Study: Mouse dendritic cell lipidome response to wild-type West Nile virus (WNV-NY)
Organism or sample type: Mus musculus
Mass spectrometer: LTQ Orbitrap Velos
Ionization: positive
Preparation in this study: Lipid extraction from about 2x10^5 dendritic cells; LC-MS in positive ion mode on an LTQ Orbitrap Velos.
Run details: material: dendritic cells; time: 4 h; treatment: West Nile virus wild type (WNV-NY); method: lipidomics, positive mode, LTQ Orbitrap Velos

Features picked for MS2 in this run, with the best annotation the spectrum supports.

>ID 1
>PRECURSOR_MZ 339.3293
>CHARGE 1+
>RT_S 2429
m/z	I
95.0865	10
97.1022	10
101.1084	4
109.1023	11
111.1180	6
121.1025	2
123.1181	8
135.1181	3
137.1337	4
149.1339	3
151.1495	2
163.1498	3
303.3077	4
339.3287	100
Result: C22H43O2+ fits the precursor and fragments; [M+H]+ of C22H42O2. Structure not assigned.

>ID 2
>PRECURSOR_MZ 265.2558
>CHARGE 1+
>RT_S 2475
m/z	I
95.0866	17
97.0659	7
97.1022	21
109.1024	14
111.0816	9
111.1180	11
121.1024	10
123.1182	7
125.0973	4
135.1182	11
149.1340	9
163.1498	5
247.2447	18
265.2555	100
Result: Main product ions: 247.2447 C18H31+, 109.1024 C8H13+, 97.1022 C7H13+, 95.0866 C7H11+. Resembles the [M+H-H2O]+ spectrum of Lactobacillic acid (CCCCCCC1CC1CCCCCCCCCC(=O)O, m/z 279.2682); the precursor differs by -CH2. That gives C18H33O+.

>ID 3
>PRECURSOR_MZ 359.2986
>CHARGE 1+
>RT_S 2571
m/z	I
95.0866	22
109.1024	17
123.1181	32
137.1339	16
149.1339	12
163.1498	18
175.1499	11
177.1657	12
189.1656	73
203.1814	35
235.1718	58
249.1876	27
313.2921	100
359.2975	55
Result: Ion formula C24H39O2+; adduct and structure open. Likely class: Prenol lipids. Confidence 0.96.

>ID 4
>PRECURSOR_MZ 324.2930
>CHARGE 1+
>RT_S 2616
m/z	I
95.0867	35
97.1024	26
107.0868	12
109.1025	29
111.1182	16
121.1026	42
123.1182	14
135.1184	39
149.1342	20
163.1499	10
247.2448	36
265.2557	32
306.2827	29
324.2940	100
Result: Main product ions: 306.2827 C20H36NO+, 265.2557 C18H33O+, 247.2448 C18H31+, 135.1184 C10H15+, 121.1026 C9H13+, 95.0867 C7H11+. C20H38NO2+; most likely C20H37NO2 as [M+H]+. No structure assigned. Confidence 0.82.

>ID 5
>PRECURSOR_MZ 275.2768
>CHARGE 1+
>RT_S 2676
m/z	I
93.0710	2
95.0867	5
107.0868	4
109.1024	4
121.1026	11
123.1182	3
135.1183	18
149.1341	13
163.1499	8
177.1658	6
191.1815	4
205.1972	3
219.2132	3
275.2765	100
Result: Main product ions: 177.1658 C13H21+, 163.1499 C12H19+, 149.1341 C11H17+, 135.1183 C10H15+, 121.1026 C9H13+, 95.0867 C7H11+. Ion formula C20H35+; adduct and structure open. Likely class: Unsaturated hydrocarbons. Confidence 1.00.

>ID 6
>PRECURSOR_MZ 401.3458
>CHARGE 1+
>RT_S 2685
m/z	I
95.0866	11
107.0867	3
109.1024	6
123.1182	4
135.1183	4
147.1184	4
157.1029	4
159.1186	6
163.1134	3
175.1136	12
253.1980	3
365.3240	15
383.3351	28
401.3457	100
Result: C27H45O2+; most likely C27H44O2 as [M+H]+. No structure assigned. Likely class: Steroids and steroid derivatives. Confidence 0.90.
Ranked candidates for C27H44O2 [M+H]+: CC(C)CCCC(C)C1CCC2C3CC(O)C4=CC(=O)CCC4(C)C3CCC12C 0.15; CC(C)CCCC(C)C1CCC2C3CCC45OC4C(=O)CCC5(C)C3CCC12C 0.08; CC(C)CCCC(C)C1CCC2C3C(O)CC4=CCC(=O)CC4(C)C3CCC12C 0.07; none of these 0.70

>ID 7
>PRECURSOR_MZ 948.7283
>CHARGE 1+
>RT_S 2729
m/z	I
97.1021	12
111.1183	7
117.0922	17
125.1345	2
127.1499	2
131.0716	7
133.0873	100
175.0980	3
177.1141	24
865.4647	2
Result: Fragments: 177.1141 C8H17O4+, 133.0873 C6H13O3+, 131.0716 C6H11O3+, 117.0922 C6H13O2+, 111.1183 C8H15+, 97.1021 C7H13+. C48H102NO16+; most likely C48H98O16 as [M+NH4]+. No structure assigned. Likely class: Organooxygen compounds. Confidence 0.93.
Ranked candidates for C48H98O16 [M+NH4]+: CCCCCCCCCCCCCCCCCCOCCOCCOCCOCCOCCOCCOCCOCCOCCOCCOCCOCCOCCOCCOCCO 0.30; none of these 0.70

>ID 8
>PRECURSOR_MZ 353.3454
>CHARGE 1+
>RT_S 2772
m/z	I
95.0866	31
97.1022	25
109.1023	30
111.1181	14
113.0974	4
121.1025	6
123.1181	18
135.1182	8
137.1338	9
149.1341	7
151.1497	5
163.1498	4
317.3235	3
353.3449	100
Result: Main product ions: 109.1023 C8H13+, 95.0866 C7H11+. C23H45O2+; most likely C23H44O2 as [M+H]+. No structure assigned. Confidence 0.91.

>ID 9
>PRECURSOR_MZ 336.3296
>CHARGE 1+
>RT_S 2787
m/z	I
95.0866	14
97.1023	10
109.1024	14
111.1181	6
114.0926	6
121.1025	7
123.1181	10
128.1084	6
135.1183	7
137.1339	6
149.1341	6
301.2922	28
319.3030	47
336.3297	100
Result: Main product ions: 319.3030 C22H39O+, 301.2922 C22H37+, 109.1024 C8H13+, 95.0866 C7H11+. Best ion formula, uncertain: C22H42NO+. Confidence 0.79.

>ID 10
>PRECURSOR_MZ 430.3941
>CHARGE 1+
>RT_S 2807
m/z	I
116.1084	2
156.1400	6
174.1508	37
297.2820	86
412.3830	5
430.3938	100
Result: Main product ions: 412.3830 C25H50NO3+, 297.2820 C19H37O2+, 174.1508 C9H20NO2+, 156.1400 C9H18NO+. C25H52NO4+; most likely C25H51NO4 as [M+H]+. No structure assigned. Likely class: Fatty Acyls. Confidence 0.98.
Ranked candidates for C25H51NO4 [M+H]+: CCCCCCCCCCCCCCCC(=O)OC(C)CN(CC(C)O)CC(C)O (in silico) 0.17; none of these 0.83

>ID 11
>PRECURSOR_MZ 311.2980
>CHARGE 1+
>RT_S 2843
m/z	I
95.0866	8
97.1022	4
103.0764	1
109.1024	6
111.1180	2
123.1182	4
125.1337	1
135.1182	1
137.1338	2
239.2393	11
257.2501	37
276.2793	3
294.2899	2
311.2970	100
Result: Ion formula C20H39O2+; adduct and structure open. Confidence 0.98.

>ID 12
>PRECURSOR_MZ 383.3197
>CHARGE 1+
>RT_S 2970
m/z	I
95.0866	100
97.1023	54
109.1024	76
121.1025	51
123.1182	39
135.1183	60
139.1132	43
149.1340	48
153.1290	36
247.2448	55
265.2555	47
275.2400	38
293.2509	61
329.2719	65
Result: Assigned ions: 109.1024 C8H13+, 95.0866 C7H11+. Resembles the [M+H-H2O]+ spectrum of MG 18:1 (m/z 339.2894); the precursor differs by +C2H4O. That gives C23H43O4+. The scaffold is a hypothesis.

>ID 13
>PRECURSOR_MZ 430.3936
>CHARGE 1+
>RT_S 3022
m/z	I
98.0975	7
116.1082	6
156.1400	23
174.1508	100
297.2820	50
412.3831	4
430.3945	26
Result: Main product ions: 297.2820 C19H37O2+, 174.1508 C9H20NO2+, 156.1400 C9H18NO+. C25H52NO4+; most likely C25H51NO4 as [M+H]+. No structure assigned. Likely class: Fatty Acyls. Confidence 0.98.
Ranked candidates for C25H51NO4 [M+H]+: CCCCCCCCCCCCCCCC(=O)OC(C)CN(CC(C)O)CC(C)O (in silico) 0.17; none of these 0.83

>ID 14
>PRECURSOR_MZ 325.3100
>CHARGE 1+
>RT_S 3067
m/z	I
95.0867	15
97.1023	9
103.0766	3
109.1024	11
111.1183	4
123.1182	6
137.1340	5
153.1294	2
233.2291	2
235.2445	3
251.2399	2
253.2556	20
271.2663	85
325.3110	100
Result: Fragment formulas: 271.2663 C17H35O2+, 253.2556 C17H33O+. Ion formula C21H41O2+; adduct and structure open. Confidence 0.94.
Ranked candidates: cyclobutyl heptadecanoate, CCCCCCCCCCCCCCCCC(=O)OC1CCC1 as [M+H]+ 0.18; CCCCCCCCCCCCCCCCC(=O)OC(C)C(C)O as [M+H-H2O]+ 0.03; none of these 0.79

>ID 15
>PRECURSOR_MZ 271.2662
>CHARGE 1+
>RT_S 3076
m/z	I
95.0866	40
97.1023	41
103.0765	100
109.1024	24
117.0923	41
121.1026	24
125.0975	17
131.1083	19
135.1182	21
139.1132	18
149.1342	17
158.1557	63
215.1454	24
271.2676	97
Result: C17H35O2+; most likely C17H34O2 as [M+H]+. No structure assigned. Likely class: Fatty Acyls. Confidence 0.98.

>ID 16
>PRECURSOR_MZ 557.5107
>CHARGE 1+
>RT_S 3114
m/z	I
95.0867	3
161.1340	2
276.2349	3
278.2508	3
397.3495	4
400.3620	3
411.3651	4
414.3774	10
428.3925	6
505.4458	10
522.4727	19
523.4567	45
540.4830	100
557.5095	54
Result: Fragments: 540.4830 C36H62NO2+, 522.4727 C36H60NO+, 428.3925 C29H50NO+, 414.3774 C28H48NO+. C36H65N2O2+; most likely C36H64N2O2 as [M+H]+. No structure assigned. Confidence 0.91.

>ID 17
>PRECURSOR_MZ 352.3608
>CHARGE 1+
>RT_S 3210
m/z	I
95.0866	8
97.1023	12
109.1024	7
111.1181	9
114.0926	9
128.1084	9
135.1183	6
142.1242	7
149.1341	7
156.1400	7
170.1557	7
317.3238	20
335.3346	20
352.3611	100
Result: C23H46NO+; most likely C23H45NO as [M+H]+. No structure assigned. Likely class: Fatty Acyls. Confidence 0.97.

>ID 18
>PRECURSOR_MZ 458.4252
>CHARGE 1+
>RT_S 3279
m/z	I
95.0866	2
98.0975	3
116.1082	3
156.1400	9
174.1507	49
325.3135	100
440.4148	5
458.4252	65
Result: C27H56NO4+; most likely C27H55NO4 as [M+H]+. No structure assigned. Likely class: Fatty Acyls. Confidence 0.94.
Ranked candidates for C27H55NO4 [M+H]+: CCCCCCCCCCCCCCCCCC(=O)OC(C)CN(CC(C)O)CC(C)O (in silico) 0.10; none of these 0.90

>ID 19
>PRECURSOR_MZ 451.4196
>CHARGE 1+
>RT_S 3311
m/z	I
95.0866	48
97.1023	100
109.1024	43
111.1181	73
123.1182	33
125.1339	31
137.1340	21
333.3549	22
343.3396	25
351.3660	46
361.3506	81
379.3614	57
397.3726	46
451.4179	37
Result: Assigned ions: 379.3614 C25H47O2+, 361.3506 C25H45O+, 111.1181 C8H15+, 97.1023 C7H13+. Ion formula C29H55O3+; adduct and structure open. Confidence 0.93.

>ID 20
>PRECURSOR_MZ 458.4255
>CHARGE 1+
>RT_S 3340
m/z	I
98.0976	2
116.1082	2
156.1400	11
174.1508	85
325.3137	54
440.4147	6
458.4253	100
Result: Fragments: 440.4147 C27H54NO3+, 325.3137 C21H41O2+, 174.1508 C9H20NO2+, 156.1400 C9H18NO+. C27H56NO4+; most likely C27H55NO4 as [M+H]+. No structure assigned. Likely class: Fatty Acyls. Confidence 0.94.
Ranked candidates for C27H55NO4 [M+H]+: CCCCCCCCCCCCCCCCCC(=O)OC(C)CN(CC(C)O)CC(C)O (in silico) 0.10; none of these 0.90

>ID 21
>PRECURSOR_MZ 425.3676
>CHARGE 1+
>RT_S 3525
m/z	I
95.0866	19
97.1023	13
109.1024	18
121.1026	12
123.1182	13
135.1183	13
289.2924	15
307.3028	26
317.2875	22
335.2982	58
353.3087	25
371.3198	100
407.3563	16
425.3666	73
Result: Fragment formulas: 371.3198 C22H43O4+, 335.2982 C22H39O2+. Ion formula C26H49O4+; adduct and structure open. Confidence 0.93.

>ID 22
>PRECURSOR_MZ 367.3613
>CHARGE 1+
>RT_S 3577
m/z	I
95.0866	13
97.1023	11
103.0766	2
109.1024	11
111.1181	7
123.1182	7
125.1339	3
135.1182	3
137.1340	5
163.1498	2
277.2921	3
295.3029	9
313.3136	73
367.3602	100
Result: Assigned ions: 313.3136 C20H41O2+, 109.1024 C8H13+, 97.1023 C7H13+, 95.0866 C7H11+. Ion formula C24H47O2+; adduct and structure open. Likely class: Fatty Acyls. Confidence 0.92.

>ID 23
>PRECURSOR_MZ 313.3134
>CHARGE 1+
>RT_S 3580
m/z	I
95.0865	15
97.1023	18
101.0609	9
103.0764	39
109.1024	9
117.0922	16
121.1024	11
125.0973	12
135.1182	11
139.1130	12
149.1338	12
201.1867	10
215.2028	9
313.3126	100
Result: Fragment formulas: 117.0922 C6H13O2+, 103.0764 C5H11O2+, 97.1023 C7H13+, 95.0865 C7H11+. Ion formula C20H41O2+; adduct and structure open. Likely class: Fatty Acyls. Confidence 1.00.

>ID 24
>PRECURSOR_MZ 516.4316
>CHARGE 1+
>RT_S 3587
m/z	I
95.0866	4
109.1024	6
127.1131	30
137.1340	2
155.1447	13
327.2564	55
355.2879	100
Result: Fragments: 355.2879 C21H39O4+, 327.2564 C19H35O4+. C29H58NO6+; most likely C29H54O6 as [M+NH4]+. No structure assigned. Likely class: Glycerolipids. Confidence 0.99.

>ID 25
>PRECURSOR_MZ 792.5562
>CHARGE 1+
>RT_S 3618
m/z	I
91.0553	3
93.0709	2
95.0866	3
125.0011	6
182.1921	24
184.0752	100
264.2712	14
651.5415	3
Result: Assigned ions: 264.2712 C18H34N+, 184.0752 C5H15NO4P+, 182.1921 C12H24N+, 125.0011 C2H6O4P+. Level 4: C45H79NO8P+.

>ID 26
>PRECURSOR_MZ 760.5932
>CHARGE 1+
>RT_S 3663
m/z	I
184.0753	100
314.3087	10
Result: Fragments: 314.3087 C19H40NO2+, 184.0753 C5H15NO4P+. C42H83NO8P+; most likely C42H82NO8P as [M+H]+. No structure assigned. Likely class: Glycerophospholipids. Confidence 0.96.

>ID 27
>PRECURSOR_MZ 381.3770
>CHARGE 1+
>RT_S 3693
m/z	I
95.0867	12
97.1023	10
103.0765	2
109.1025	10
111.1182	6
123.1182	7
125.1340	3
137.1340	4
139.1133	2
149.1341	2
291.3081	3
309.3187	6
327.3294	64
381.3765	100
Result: Ion formula C25H49O2+; adduct and structure open. Likely class: Fatty Acyls. Confidence 0.93.
Ranked candidates for C25H50O3 [M+H-H2O]+: 2-hydroxybutyl henicosanoate, CCCCCCCCCCCCCCCCCCCCC(=O)OCC(O)CC 0.09; none of these 0.91

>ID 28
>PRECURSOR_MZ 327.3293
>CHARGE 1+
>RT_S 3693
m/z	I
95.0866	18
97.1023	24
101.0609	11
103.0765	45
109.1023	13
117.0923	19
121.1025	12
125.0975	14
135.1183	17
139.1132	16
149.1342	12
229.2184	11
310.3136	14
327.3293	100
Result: Ion formula C21H43O2+; adduct and structure open. Likely class: Fatty Acyls. Confidence 1.00.

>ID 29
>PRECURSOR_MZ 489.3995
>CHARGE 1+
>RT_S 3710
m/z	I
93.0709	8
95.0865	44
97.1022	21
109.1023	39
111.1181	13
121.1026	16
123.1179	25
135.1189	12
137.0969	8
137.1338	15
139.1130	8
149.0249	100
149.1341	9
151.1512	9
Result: Main product ions: 149.0249 C8H5O3+, 123.1179 C9H15+, 121.1026 C9H13+, 109.1023 C8H13+, 97.1022 C7H13+, 95.0865 C7H11+. Ion formula C31H53O4+; adduct and structure open. Confidence 0.94.

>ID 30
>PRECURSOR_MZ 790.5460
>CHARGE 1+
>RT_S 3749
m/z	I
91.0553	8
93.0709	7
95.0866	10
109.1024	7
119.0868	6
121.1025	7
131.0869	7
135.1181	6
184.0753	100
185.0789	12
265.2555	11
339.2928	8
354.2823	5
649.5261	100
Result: Peaks explained: 339.2928 C21H39O3+, 265.2555 C18H33O+, 184.0753 C5H15NO4P+, 95.0866 C7H11+. Ion formula C45H77NO8P+; adduct and structure open. Likely class: Glycerophospholipids. Confidence 0.99.
